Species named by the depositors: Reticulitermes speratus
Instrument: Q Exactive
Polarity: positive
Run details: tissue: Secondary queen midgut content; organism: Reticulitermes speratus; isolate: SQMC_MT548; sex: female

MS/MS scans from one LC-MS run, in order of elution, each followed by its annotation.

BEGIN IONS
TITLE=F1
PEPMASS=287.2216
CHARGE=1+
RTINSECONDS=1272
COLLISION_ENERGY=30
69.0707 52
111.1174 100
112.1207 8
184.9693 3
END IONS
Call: [M+H]+, C16H30O4, CC(C)C(=O)OCC(C)(C)C(OC(=O)C(C)C)C(C)C, 2,2,4-Trimethyl-1,3-pentadienol diisobutyrate [level 2].
Peak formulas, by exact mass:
m/z 111.1174 C8H15+ (loss of C8H16O4)
m/z 69.0707 C5H9+

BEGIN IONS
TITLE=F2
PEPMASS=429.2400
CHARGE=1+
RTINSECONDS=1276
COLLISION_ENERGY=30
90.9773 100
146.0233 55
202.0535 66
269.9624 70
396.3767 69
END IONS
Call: No confident match or formula.

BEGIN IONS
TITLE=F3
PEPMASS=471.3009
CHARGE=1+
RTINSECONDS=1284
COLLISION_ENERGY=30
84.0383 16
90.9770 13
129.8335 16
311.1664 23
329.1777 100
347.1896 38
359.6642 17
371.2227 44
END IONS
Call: Unassigned.

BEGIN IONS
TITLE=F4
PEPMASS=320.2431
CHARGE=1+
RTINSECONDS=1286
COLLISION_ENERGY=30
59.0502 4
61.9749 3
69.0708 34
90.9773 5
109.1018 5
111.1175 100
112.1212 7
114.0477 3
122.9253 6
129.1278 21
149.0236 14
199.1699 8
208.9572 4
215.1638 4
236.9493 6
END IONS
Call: Ion C16H34NO5+, likely [M+NH4]+ of C16H30O5; structure open. (p = 0.95).
Peak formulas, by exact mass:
m/z 199.1699 C12H23O2+ (loss of C4H11NO3)
m/z 129.1278 C8H17O+ (loss of C8H17NO4)
m/z 111.1175 C8H15+
m/z 109.1018 C8H13+
m/z 69.0708 C5H9+

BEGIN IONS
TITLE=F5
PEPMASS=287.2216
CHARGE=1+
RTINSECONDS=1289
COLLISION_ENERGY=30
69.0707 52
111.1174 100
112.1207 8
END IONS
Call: Putatively 2,2,4-Trimethyl-1,3-pentadienol diisobutyrate (C16H30O4, [M+H]+): CC(C)C(=O)OCC(C)(C)C(OC(=O)C(C)C)C(C)C. (Organic acids and derivatives / Carboxylic acids and derivatives).
Peak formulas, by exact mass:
m/z 111.1174 C8H15+ (loss of C8H16O4)
m/z 69.0707 C5H9+

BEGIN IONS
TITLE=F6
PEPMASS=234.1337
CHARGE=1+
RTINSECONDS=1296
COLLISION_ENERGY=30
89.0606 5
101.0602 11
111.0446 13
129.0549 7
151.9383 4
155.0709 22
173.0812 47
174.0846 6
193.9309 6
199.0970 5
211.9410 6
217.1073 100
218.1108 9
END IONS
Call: Composition C10H20NO5+; not identified further. (p = 1.00).
Peak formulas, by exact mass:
m/z 217.1073 C10H17O5+ (loss of NH3)
m/z 199.0970 C10H15O4+ (loss of H2O + NH3)
m/z 173.0812 C8H13O4+ (loss of C2H7NO)
m/z 155.0709 C8H11O3+ (loss of C2H9NO2)
m/z 129.0549 C6H9O3+ (loss of C4H11NO2)
m/z 111.0446 C6H7O2+ (loss of C4H13NO3)
m/z 101.0602 C5H9O2+ (loss of C5H11NO3)
m/z 89.0606 C4H9O2+ (loss of C6H11NO3)

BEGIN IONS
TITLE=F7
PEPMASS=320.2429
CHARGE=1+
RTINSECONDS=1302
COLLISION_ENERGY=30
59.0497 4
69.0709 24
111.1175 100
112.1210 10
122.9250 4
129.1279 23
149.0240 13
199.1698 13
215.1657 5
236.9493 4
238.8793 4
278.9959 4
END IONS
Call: Ion C16H34NO5+, likely [M+NH4]+ of C16H30O5; structure open. (p = 0.96).
Peak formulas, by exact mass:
m/z 215.1657 C12H23O3+ (loss of C4H11NO2)
m/z 199.1698 C12H23O2+ (loss of C4H11NO3)
m/z 129.1279 C8H17O+ (loss of C8H17NO4)
m/z 111.1175 C8H15+
m/z 69.0709 C5H9+

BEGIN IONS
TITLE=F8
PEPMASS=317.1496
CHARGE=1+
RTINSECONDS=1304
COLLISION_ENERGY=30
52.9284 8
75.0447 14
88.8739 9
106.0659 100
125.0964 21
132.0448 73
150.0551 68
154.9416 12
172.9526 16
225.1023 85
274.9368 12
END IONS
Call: Ion C17H21N2O4+, likely [M+H]+ of C17H20N2O4; structure open. (p = 0.72).
Peak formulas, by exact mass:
m/z 225.1023 C14H13N2O+ (loss of C3H8O3)
m/z 150.0551 C8H8NO2+ (loss of C9H13NO2)
m/z 132.0448 C8H6NO+ (loss of C9H15NO3)
m/z 125.0964 C8H13O+ (loss of C9H8N2O3)
m/z 106.0659 C7H8N+
m/z 75.0447 C3H7O2+
Structure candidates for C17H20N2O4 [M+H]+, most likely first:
Nc1ccc(Cc2ccc(NC(=O)OCC(O)CO)cc2)cc1 (in silico) 0.18
none of these 0.82
